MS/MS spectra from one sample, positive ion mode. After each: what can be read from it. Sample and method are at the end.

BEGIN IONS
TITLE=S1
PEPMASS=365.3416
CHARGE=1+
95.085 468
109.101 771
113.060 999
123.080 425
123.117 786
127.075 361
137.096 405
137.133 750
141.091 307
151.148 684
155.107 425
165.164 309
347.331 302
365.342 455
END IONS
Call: Composition C24H45O2+; not identified further. Confidence 0.96. Retention 36.2 min.
Peak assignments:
95.085: C7H11+
109.101: C8H13+
113.060: C6H9O2+
123.080: C8H11O+
123.117: C9H15+
127.075: C7H11O2+
137.096: C9H13O+
137.133: C10H17+
141.091: C8H13O2+
151.148: C11H19+
155.107: C9H15O2+
165.164: C12H21+
347.331: C24H43O+ (H2O lost)
365.342: C24H45O2+ (precursor)

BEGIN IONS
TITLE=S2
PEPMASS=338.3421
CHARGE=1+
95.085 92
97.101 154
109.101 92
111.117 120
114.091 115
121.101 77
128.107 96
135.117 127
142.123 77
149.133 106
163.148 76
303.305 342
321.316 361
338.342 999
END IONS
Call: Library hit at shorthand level: FA 22:1 amide | C22H43NO | [M+H]+. Compound class: fatty acid amide. Retention 37.0 min.
Peak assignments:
97.101: C7H13+
109.101: C8H13+
111.117: C8H15+
114.091: C6H12NO+
121.101: C9H13+
128.107: C7H14NO+
135.117: C10H15+
142.123: C8H16NO+
149.133: C11H17+
163.148: C12H19+
303.305: C22H39+ (H2O + NH3 lost)
321.316: C22H41O+ (NH3 lost)
338.342: C22H44NO+ (precursor)

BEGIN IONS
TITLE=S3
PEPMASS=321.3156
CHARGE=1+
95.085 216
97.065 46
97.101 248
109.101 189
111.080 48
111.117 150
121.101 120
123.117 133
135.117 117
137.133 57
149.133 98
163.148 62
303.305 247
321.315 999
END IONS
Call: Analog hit: Lactobacillic acid | CCCCCCC1CC1CCCCCCCCCC(=O)O | [M+H-H2O]+ | delta +42.0470 | +C3H6. (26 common, 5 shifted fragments) Ion formula C22H41O+. Retention 37.1 min.
Peak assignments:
95.085: C7H11+
97.065: C6H9O+
97.101: C7H13+
109.101: C8H13+
111.080: C7H11O+
111.117: C8H15+
121.101: C9H13+
123.117: C9H15+
135.117: C10H15+
137.133: C10H17+
149.133: C11H17+
163.148: C12H19+
303.305: C22H39+ (H2O lost)
321.315: C22H41O+ (precursor)

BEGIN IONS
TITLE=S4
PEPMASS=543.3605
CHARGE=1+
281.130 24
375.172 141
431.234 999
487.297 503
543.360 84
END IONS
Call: Likely formula C33H51O4P ([M+H]+, ion C33H52O4P+). Confidence 0.91. Retention 37.3 min.
Peak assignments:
375.172: C21H28O4P+
431.234: C25H36O4P+
487.297: C29H44O4P+ (C4H8 lost)
543.360: C33H52O4P+ (precursor)
Structure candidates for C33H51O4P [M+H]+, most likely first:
CCC(C)OP1(=O)Oc2c(cc(C(C)(C)C)cc2C(C)(C)C)Cc2cc(C(C)(C)C)cc(C(C)(C)C)c2O1 (0.11)
something else (0.89)

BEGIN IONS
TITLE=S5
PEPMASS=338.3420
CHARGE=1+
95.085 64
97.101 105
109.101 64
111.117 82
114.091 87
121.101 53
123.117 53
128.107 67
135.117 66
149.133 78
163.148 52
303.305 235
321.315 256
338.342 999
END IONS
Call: C22H43NO, seen as [M+H]+: FA 22:1 amide. Class: fatty acid amide. Retention 38.1 min.
Peak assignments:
97.101: C7H13+
109.101: C8H13+
111.117: C8H15+
114.091: C6H12NO+
121.101: C9H13+
123.117: C9H15+
128.107: C7H14NO+
135.117: C10H15+
149.133: C11H17+
163.148: C12H19+
303.305: C22H39+ (H2O + NH3 lost)
321.315: C22H41O+ (NH3 lost)
338.342: C22H44NO+ (precursor)

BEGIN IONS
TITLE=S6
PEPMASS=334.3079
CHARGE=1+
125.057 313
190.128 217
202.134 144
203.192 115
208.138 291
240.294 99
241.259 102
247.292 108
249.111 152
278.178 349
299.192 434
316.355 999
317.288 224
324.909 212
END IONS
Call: Unknown. Retention 38.4 min.

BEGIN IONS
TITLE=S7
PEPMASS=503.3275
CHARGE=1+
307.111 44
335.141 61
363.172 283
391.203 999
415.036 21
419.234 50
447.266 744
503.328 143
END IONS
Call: Likely formula C30H47O4P ([M+H]+, ion C30H48O4P+). Confidence 0.95. Retention 40.6 min.
Peak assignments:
307.111: C16H20O4P+
335.141: C18H24O4P+
363.172: C20H28O4P+
391.203: C22H32O4P+
419.234: C24H36O4P+ (C6H12 lost)
447.266: C26H40O4P+ (C4H8 lost)
503.328: C30H48O4P+ (precursor)

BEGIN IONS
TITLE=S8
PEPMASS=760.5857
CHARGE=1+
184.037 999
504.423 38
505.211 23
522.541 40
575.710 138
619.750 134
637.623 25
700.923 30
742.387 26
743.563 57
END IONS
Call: Composition C42H83NO8P+; not identified further. Class: Glycerophospholipids. Confidence 0.95. Retention 41.6 min.
Peak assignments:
184.037: C4H11NO5P+

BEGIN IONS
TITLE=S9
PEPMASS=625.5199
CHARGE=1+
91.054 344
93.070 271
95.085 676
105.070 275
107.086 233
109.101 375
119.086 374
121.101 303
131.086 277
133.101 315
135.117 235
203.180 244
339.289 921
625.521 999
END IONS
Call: Likely formula C41H70O5 ([M+H-H2O]+, ion C41H69O4+). Confidence 0.98. Retention 43.0 min.
Peak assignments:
91.054: C7H7+
93.070: C7H9+
95.085: C7H11+
105.070: C8H9+
107.086: C8H11+
109.101: C8H13+
119.086: C9H11+
121.101: C9H13+
131.086: C10H11+
133.101: C10H13+
135.117: C10H15+
203.180: C15H23+
339.289: C21H39O3+
625.521: C41H69O4+ (precursor)

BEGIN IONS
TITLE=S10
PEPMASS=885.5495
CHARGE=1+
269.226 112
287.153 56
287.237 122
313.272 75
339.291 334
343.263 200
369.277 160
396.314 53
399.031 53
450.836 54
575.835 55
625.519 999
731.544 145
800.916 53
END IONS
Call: Likely formula C47H81O13P ([M+H]+, ion C47H82O13P+). Confidence 0.94. Retention 43.2 min.
Peak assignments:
269.226: C20H29+
287.237: C20H31O+
339.291: C21H39O3+
343.263: C23H35O2+
369.277: C18H42O5P+

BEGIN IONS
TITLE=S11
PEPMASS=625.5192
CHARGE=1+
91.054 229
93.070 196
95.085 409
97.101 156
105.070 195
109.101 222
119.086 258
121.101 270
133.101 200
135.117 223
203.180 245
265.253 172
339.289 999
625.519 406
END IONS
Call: Likely formula C41H70O5 ([M+H-H2O]+, ion C41H69O4+). Class: Glycerolipids. Confidence 0.98. Retention 44.0 min.
Peak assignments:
91.054: C7H7+
93.070: C7H9+
95.085: C7H11+
97.101: C7H13+
105.070: C8H9+
109.101: C8H13+
119.086: C9H11+
121.101: C9H13+
133.101: C10H13+
135.117: C10H15+
203.180: C15H23+
265.253: C18H33O+
339.289: C21H39O3+
625.519: C41H69O4+ (precursor)

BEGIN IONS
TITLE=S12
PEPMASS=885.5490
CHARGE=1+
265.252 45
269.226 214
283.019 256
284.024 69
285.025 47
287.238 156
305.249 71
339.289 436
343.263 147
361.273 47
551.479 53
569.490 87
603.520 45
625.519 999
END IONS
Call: Likely formula C47H81O13P ([M+H]+, ion C47H82O13P+). Class: Glycerophospholipids. Confidence 0.96. Retention 44.1 min.
Peak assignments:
265.252: C18H33O+
269.226: C20H29+
287.238: C20H31O+
305.249: C20H33O2+
339.289: C21H39O3+
343.263: C23H35O2+
361.273: C23H37O3+
551.479: C31H68O5P+
569.490: C38H65O3+
603.520: C35H71O7+

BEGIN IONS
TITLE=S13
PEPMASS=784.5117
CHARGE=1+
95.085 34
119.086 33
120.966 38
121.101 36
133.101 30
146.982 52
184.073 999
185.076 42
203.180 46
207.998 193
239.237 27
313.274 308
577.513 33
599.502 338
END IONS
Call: Likely formula C42H74NO10P ([M+H]+, ion C42H75NO10P+). Class: Glycerophospholipids. Confidence 0.99. Retention 44.9 min.
Peak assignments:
184.073: C5H15NO4P+
203.180: C15H23+
313.274: C19H37O3+
599.502: C39H67O4+

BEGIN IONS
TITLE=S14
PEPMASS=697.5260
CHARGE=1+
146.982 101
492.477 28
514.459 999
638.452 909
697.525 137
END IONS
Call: Lipid SM 32:1;O2 (C37H75N2O6P, [M+Na]+); chains and positions are not fixed. Confidence 0.97. Retention 45.1 min.
Peak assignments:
146.982: C2H5NaO4P+
514.459: C32H61NNaO2+
638.452: C34H66NNaO6P+ (C3H9N lost)
697.525: C37H75N2NaO6P+ (precursor)

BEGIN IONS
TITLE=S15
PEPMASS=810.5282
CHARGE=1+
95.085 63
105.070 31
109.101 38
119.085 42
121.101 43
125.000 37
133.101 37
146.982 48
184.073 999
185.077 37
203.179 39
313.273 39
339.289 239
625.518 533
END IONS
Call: Likely formula C44H76NO10P ([M+H]+, ion C44H77NO10P+). Class: Glycerophospholipids. Confidence 0.99. Retention 45.6 min.
Peak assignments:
95.085: C7H11+
119.085: C9H11+
121.101: C9H13+
184.073: C5H15NO4P+
339.289: C21H39O3+

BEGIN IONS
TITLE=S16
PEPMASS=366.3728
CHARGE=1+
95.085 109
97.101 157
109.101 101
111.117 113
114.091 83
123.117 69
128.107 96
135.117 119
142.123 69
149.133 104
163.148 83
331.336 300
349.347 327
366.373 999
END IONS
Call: Likely formula C24H47NO ([M+H]+, ion C24H48NO+). Confidence 0.98. Retention 46.4 min.
Peak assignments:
95.085: C7H11+
97.101: C7H13+
109.101: C8H13+
111.117: C8H15+
114.091: C6H12NO+
123.117: C9H15+
128.107: C7H14NO+
135.117: C10H15+
142.123: C8H16NO+
149.133: C11H17+
163.148: C12H19+
331.336: C24H43+ (H2O + NH3 lost)
349.347: C24H45O+ (NH3 lost)
366.373: C24H48NO+ (precursor)

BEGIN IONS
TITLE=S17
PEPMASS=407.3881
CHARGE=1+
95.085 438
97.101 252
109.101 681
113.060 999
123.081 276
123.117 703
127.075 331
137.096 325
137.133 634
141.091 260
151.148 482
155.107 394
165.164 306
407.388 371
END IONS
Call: Composition C27H51O2+; not identified further. Confidence 0.94. Retention 46.4 min.
Peak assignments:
95.085: C7H11+
97.101: C7H13+
109.101: C8H13+
113.060: C6H9O2+
123.081: C8H11O+
123.117: C9H15+
127.075: C7H11O2+
137.096: C9H13O+
137.133: C10H17+
141.091: C8H13O2+
151.148: C11H19+
155.107: C9H15O2+
165.164: C12H21+
407.388: C27H51O2+ (precursor)

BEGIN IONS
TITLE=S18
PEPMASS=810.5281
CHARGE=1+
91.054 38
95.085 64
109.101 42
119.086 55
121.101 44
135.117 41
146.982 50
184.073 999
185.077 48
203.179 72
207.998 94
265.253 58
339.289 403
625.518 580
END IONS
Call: Likely formula C44H76NO10P ([M+H]+, ion C44H77NO10P+). Class: Glycerophospholipids. Confidence 1.00. Retention 46.6 min.
Peak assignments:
95.085: C7H11+
109.101: C8H13+
119.086: C9H11+
121.101: C9H13+
135.117: C10H15+
184.073: C5H15NO4P+
203.179: C15H23+
265.253: C18H33O+
339.289: C21H39O3+

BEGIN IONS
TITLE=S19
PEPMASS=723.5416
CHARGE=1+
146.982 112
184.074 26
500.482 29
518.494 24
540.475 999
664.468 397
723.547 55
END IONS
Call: Lipid SM 34:2;O2 (C39H77N2O6P, [M+Na]+); chains and positions are not fixed. Confidence 0.99. Retention 47.2 min.
Peak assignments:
146.982: C2H5NaO4P+
664.468: C36H68NNaO6P+ (C3H9N lost)
723.547: C39H77N2NaO6P+ (precursor)

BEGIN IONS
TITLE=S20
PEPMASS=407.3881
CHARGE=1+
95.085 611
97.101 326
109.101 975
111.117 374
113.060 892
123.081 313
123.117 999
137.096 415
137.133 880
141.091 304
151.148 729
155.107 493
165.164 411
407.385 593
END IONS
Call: Composition C27H51O2+; not identified further. Confidence 0.94. Retention 47.6 min.
Peak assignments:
95.085: C7H11+
97.101: C7H13+
109.101: C8H13+
111.117: C8H15+
113.060: C6H9O2+
123.081: C8H11O+
123.117: C9H15+
137.096: C9H13O+
137.133: C10H17+
141.091: C8H13O2+
151.148: C11H19+
155.107: C9H15O2+
165.164: C12H21+
407.385: C27H51O2+ (precursor)

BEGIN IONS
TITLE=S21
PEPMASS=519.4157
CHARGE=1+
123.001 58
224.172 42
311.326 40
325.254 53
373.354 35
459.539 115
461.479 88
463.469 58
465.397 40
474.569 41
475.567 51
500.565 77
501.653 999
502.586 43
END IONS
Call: Unknown. Retention 47.7 min.

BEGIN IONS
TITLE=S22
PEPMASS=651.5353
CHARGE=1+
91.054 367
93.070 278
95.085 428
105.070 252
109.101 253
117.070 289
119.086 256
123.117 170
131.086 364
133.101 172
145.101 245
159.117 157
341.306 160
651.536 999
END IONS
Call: Likely formula C43H72O5 ([M+H-H2O]+, ion C43H71O4+). Class: Glycerolipids. Confidence 0.95. Retention 48.0 min.
Peak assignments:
91.054: C7H7+
93.070: C7H9+
95.085: C7H11+
105.070: C8H9+
109.101: C8H13+
117.070: C9H9+
119.086: C9H11+
123.117: C9H15+
131.086: C10H11+
133.101: C10H13+
145.101: C11H13+
159.117: C12H15+
341.306: C21H41O3+
651.536: C43H71O4+ (precursor)

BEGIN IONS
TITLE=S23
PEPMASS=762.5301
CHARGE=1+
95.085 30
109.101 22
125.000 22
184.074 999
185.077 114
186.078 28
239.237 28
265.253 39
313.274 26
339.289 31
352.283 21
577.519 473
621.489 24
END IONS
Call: Fragments are those of a phosphatidylserine. Mass fits PS 34:1, C40H76NO10P, as [M+H]+. Retention 49.0 min.
Peak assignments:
577.519: C37H69O4+

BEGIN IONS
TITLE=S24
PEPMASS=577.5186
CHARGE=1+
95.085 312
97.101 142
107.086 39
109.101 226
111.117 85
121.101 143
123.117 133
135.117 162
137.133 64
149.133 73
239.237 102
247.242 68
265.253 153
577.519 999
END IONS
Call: Composition C37H69O4+; not identified further. Class: Glycerolipids. Confidence 1.00. Retention 49.1 min.
Peak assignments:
95.085: C7H11+
97.101: C7H13+
107.086: C8H11+
109.101: C8H13+
111.117: C8H15+
121.101: C9H13+
123.117: C9H15+
135.117: C10H15+
137.133: C10H17+
149.133: C11H17+
239.237: C16H31O+
247.242: C18H31+
265.253: C18H33O+
577.519: C37H69O4+ (precursor)

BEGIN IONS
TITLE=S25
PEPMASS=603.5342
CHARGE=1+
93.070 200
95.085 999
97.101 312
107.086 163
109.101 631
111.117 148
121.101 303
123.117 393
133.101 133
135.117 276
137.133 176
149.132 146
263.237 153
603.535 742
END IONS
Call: Likely formula C39H72O5 ([M+H-H2O]+, ion C39H71O4+). Confidence 0.92. Retention 49.2 min.
Peak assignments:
93.070: C7H9+
95.085: C7H11+
97.101: C7H13+
107.086: C8H11+
109.101: C8H13+
111.117: C8H15+
121.101: C9H13+
123.117: C9H15+
133.101: C10H13+
135.117: C10H15+
137.133: C10H17+
149.132: C11H17+
263.237: C18H31O+
603.535: C39H71O4+ (precursor)

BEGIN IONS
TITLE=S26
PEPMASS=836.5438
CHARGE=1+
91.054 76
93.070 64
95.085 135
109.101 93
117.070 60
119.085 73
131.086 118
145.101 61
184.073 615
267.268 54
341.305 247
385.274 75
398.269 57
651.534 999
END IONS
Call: Level 3: PS 40:6 | C46H78NO10P | [M+H]+. Retention 49.5 min.
Peak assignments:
91.054: C7H7+
93.070: C7H9+
95.085: C7H11+
109.101: C8H13+
117.070: C9H9+
119.085: C9H11+
131.086: C10H11+
145.101: C11H13+
267.268: C18H35O+
341.305: C21H41O3+
385.274: C25H37O3+

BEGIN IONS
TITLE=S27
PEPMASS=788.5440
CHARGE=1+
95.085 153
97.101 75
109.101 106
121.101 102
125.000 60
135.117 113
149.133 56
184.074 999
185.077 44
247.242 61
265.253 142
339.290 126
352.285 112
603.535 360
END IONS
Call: Lipid: PS 36:2 (C42H78NO10P, [M+H]+). Retention 49.7 min.
Peak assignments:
95.085: C7H11+
97.101: C7H13+
109.101: C8H13+
121.101: C9H13+
135.117: C10H15+
149.133: C11H17+
247.242: C18H31+
265.253: C18H33O+
339.290: C21H39O3+
352.285: C21H38NO3+
603.535: C39H71O4+

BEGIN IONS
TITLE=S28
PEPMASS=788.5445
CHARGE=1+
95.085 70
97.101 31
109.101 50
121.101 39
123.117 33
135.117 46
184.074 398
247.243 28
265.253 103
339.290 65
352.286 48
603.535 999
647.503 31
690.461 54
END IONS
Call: Level 3: PS 36:2 | C42H78NO10P | [M+H]+. Only the total of carbons and double bonds is known. Retention 50.7 min.
Peak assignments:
95.085: C7H11+
109.101: C8H13+
135.117: C10H15+
265.253: C18H33O+
339.290: C21H39O3+
352.286: C21H38NO3+
603.535: C39H71O4+

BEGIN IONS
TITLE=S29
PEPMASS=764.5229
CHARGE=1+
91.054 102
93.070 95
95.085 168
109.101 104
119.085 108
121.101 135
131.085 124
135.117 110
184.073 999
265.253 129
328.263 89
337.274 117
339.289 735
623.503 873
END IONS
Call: Composition C43H75NO8P+; not identified further. Class: Glycerophospholipids. Confidence 0.99. Retention 51.9 min.
Peak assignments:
91.054: C7H7+
93.070: C7H9+
95.085: C7H11+
109.101: C8H13+
119.085: C9H11+
121.101: C9H13+
131.085: C10H11+
135.117: C10H15+
184.073: C5H15NO4P+
265.253: C18H33O+
328.263: C22H34NO+
337.274: C21H37O3+
339.289: C21H39O3+
623.503: C41H67O4+

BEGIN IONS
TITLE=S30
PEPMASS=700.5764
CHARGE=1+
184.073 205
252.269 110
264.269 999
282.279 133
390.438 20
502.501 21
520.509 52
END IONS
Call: Fragments are those of a hexosylceramide. Mass fits HexCer 18:1;O2/16:0, C40H77NO8, as [M+H]+. Retention 52.1 min.
Peak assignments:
252.269: C17H34N+
264.269: C18H34N+
282.279: C18H36NO+
520.509: C34H66NO2+

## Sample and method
Source: Homo sapiens
MS platform: LTQ Orbitrap Velos
Study design: Primary human lung fibroblasts were infected with recombinant MERS coronavirus (icMERS-CoV) or mock-infected, and cells were collected over a 0 to 48 h time course for lipidomics. The design compares infected with time-matched mock cells, with five replicates per condition.
Sample: method: lipidomics LC-MS/MS, positive mode, HSS T3, LTQ Orbitrap Velos; treatment: icMERS-CoV infection; material: primary lung fibroblasts; time: 24 h
Project: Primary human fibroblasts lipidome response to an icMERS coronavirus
